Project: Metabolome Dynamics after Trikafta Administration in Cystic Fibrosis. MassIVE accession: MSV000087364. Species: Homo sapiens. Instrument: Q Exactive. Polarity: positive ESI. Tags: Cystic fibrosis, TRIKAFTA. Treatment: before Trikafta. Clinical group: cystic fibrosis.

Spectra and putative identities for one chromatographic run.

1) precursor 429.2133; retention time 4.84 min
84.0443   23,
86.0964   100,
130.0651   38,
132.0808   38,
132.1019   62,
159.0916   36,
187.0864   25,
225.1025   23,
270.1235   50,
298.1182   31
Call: The ion is C22H29N4O5+.
Peaks: 84.0443 C4H6NO+; 86.0964 C5H12N+; 130.0651 C9H8N+; 132.0808 C9H10N+; 132.1019 C6H14NO2+; 159.0916 C10H11N2+; 187.0864 C11H11N2O+; 225.1025 C14H13N2O+; 270.1235 C15H16N3O2+; 298.1182 C16H16N3O3+

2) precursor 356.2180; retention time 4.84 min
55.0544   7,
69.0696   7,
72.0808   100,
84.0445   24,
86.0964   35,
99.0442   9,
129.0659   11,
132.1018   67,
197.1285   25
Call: Tentative composition C17H30N3O5+.
Peaks: 55.0544 C4H7+; 69.0696 C5H9+; 72.0808 C4H10N+; 84.0445 C4H6NO+; 86.0964 C5H12N+; 99.0442 C5H7O2+; 129.0659 C5H9N2O2+; 132.1018 C6H14NO2+; 197.1285 C10H17N2O2+

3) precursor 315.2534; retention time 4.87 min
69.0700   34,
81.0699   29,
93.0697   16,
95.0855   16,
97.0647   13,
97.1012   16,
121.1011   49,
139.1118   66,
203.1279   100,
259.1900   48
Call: Level 2: Dibutyl sebacate | C18H34O4 | [M+H]+ | CCCCOC(=O)CCCCCCCCC(=O)OCCCC.
Peaks: 69.0700 C5H9+; 81.0699 C6H9+; 93.0697 C7H9+; 95.0855 C7H11+; 97.0647 C6H9O+; 97.1012 C7H13+; 121.1011 C9H13+; 139.1118 C9H15O+; 203.1279 C10H19O4+; 259.1900 C14H27O4+ (loss of C4H8)

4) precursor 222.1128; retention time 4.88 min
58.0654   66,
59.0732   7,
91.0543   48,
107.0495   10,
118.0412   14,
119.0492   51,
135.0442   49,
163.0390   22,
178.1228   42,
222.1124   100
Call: The ion is C12H16NO3+.
Peaks: 58.0654 C3H8N+; 91.0543 C7H7+; 107.0495 C7H7O+; 118.0412 C8H6O+•; 119.0492 C8H7O+; 135.0442 C8H7O2+ (loss of C4H9NO); 163.0390 C9H7O3+ (loss of C3H9N); 178.1228 C11H16NO+ (loss of CO2); 222.1124 C12H16NO3+ (precursor)

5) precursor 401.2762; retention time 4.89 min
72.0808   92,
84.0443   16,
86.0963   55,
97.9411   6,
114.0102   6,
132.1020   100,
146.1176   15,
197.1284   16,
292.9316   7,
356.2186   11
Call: The ion is C19H37N4O5+. This ion alone may not settle the call.
Peaks: 72.0808 C4H10N+; 84.0443 C4H6NO+; 86.0963 C5H12N+; 132.1020 C6H14NO2+; 146.1176 C7H16NO2+; 197.1284 C10H17N2O2+; 356.2186 C17H30N3O5+ (loss of C2H7N)

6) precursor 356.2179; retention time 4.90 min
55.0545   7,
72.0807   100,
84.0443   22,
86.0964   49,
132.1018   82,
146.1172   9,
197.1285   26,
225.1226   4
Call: Tentative composition C17H30N3O5+.
Peaks: 55.0545 C4H7+; 72.0807 C4H10N+; 84.0443 C4H6NO+; 86.0964 C5H12N+; 132.1018 C6H14NO2+; 146.1172 C7H16NO2+; 197.1285 C10H17N2O2+; 225.1226 C11H17N2O3+

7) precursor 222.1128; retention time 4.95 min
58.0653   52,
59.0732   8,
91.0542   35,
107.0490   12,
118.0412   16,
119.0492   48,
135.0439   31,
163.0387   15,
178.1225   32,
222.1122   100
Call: The ion is C12H16NO3+.
Peaks: 58.0653 C3H8N+; 91.0542 C7H7+; 107.0490 C7H7O+; 118.0412 C8H6O+•; 119.0492 C8H7O+; 135.0439 C8H7O2+ (loss of C4H9NO); 163.0387 C9H7O3+ (loss of C3H9N); 178.1225 C11H16NO+ (loss of CO2); 222.1122 C12H16NO3+ (precursor)

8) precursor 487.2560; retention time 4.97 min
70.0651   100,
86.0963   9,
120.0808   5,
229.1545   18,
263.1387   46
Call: The ion is C25H35N4O6+.
Peaks: 70.0651 C4H8N+; 86.0963 C5H12N+; 120.0808 C8H10N+; 229.1545 C11H21N2O3+; 263.1387 C14H19N2O3+

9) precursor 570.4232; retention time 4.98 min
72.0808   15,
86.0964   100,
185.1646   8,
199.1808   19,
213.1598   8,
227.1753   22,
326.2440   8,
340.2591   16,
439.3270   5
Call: C29H56N5O6+; most likely C29H55N5O6 as [M+H]+. No structure assigned. Class: Carboxylic acids and derivatives.
Peaks: 72.0808 C4H10N+; 86.0964 C5H12N+; 185.1646 C10H21N2O+; 199.1808 C11H23N2O+; 213.1598 C11H21N2O2+; 227.1753 C12H23N2O2+; 326.2440 C17H32N3O3+; 340.2591 C18H34N3O3+; 439.3270 C23H43N4O4+

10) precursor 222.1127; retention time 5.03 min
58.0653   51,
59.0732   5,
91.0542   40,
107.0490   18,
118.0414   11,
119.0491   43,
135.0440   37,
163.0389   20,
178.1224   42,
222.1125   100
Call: The ion is C12H16NO3+.
Peaks: 58.0653 C3H8N+; 91.0542 C7H7+; 107.0490 C7H7O+; 118.0414 C8H6O+•; 119.0491 C8H7O+; 135.0440 C8H7O2+ (loss of C4H9NO); 163.0389 C9H7O3+ (loss of C3H9N); 178.1224 C11H16NO+ (loss of CO2); 222.1125 C12H16NO3+ (precursor)

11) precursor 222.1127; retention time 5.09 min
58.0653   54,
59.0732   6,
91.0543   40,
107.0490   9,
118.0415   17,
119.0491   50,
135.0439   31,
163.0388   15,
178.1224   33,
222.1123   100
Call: The ion is C12H16NO3+.
Peaks: 58.0653 C3H8N+; 91.0543 C7H7+; 107.0490 C7H7O+; 118.0415 C8H6O+•; 119.0491 C8H7O+; 135.0439 C8H7O2+ (loss of C4H9NO); 163.0388 C9H7O3+ (loss of C3H9N); 178.1224 C11H16NO+ (loss of CO2); 222.1123 C12H16NO3+ (precursor)

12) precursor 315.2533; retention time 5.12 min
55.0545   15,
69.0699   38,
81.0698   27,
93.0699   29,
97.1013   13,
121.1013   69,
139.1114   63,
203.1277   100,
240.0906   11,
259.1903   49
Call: [M+H]+, C18H34O4, CCCCOC(=O)CCCCCCCCC(=O)OCCCC, Dibutyl sebacate [level 2].
Peaks: 55.0545 C4H7+; 69.0699 C5H9+; 81.0698 C6H9+; 93.0699 C7H9+; 97.1013 C7H13+; 121.1013 C9H13+; 139.1114 C9H15O+; 203.1277 C10H19O4+; 259.1903 C14H27O4+ (loss of C4H8)

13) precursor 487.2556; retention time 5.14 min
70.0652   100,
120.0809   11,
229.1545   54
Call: The ion is C25H35N4O6+.
Peaks: 70.0652 C4H8N+; 120.0809 C8H10N+; 229.1545 C11H21N2O3+

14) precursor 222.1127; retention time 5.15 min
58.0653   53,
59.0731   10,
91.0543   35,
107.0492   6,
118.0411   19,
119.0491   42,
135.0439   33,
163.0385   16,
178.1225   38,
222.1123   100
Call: The ion is C12H16NO3+.
Peaks: 58.0653 C3H8N+; 91.0543 C7H7+; 107.0492 C7H7O+; 118.0411 C8H6O+•; 119.0491 C8H7O+; 135.0439 C8H7O2+ (loss of C4H9NO); 163.0385 C9H7O3+ (loss of C3H9N); 178.1225 C11H16NO+ (loss of CO2); 222.1123 C12H16NO3+ (precursor)

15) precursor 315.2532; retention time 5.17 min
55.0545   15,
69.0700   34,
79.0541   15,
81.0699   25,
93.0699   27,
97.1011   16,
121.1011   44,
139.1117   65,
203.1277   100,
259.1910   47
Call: Dibutyl sebacate, C18H34O4, [M+H]+, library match (level 2). SMILES C(=O)(CCCCCCCCC(=O)OCCCC)OCCCC.
Peaks: 55.0545 C4H7+; 69.0700 C5H9+; 79.0541 C6H7+; 81.0699 C6H9+; 93.0699 C7H9+; 97.1011 C7H13+; 121.1011 C9H13+; 139.1117 C9H15O+; 203.1277 C10H19O4+; 259.1910 C14H27O4+ (loss of C4H8)

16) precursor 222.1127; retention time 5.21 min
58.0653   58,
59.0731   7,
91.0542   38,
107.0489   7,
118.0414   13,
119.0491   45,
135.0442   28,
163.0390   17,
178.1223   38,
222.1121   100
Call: The ion is C12H16NO3+.
Peaks: 58.0653 C3H8N+; 91.0542 C7H7+; 107.0489 C7H7O+; 118.0414 C8H6O+•; 119.0491 C8H7O+; 135.0442 C8H7O2+ (loss of C4H9NO); 163.0390 C9H7O3+ (loss of C3H9N); 178.1223 C11H16NO+ (loss of CO2); 222.1121 C12H16NO3+ (precursor)

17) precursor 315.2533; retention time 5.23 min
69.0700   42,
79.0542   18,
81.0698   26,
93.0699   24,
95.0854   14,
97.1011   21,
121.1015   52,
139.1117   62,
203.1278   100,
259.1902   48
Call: [M+H]+, C18H34O4, CCCCOC(=O)CCCCCCCCC(=O)OCCCC, Dibutyl sebacate [level 2].
Peaks: 69.0700 C5H9+; 79.0542 C6H7+; 81.0698 C6H9+; 93.0699 C7H9+; 95.0854 C7H11+; 97.1011 C7H13+; 121.1015 C9H13+; 139.1117 C9H15O+; 203.1278 C10H19O4+; 259.1902 C14H27O4+ (loss of C4H8)

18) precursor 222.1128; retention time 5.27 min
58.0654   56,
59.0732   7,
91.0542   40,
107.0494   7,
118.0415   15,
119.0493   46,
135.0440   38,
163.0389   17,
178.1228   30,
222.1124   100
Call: The ion is C12H16NO3+.
Peaks: 58.0654 C3H8N+; 91.0542 C7H7+; 107.0494 C7H7O+; 118.0415 C8H6O+•; 119.0493 C8H7O+; 135.0440 C8H7O2+ (loss of C4H9NO); 163.0389 C9H7O3+ (loss of C3H9N); 178.1228 C11H16NO+ (loss of CO2); 222.1124 C12H16NO3+ (precursor)

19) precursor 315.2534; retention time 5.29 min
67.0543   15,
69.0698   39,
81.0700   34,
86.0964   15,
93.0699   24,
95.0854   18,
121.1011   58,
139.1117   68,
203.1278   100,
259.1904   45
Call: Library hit: Dibutyl sebacate; C18H34O4; [M+H]+; CCCCOC(=O)CCCCCCCCC(=O)OCCCC.
Peaks: 67.0543 C5H7+; 69.0698 C5H9+; 81.0700 C6H9+; 93.0699 C7H9+; 95.0854 C7H11+; 121.1011 C9H13+; 139.1117 C9H15O+; 203.1278 C10H19O4+; 259.1904 C14H27O4+ (loss of C4H8)

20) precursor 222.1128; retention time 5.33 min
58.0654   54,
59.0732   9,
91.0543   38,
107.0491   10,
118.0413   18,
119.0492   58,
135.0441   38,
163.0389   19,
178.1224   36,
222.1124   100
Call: The ion is C12H16NO3+.
Peaks: 58.0654 C3H8N+; 91.0543 C7H7+; 107.0491 C7H7O+; 118.0413 C8H6O+•; 119.0492 C8H7O+; 135.0441 C8H7O2+ (loss of C4H9NO); 163.0389 C9H7O3+ (loss of C3H9N); 178.1224 C11H16NO+ (loss of CO2); 222.1124 C12H16NO3+ (precursor)
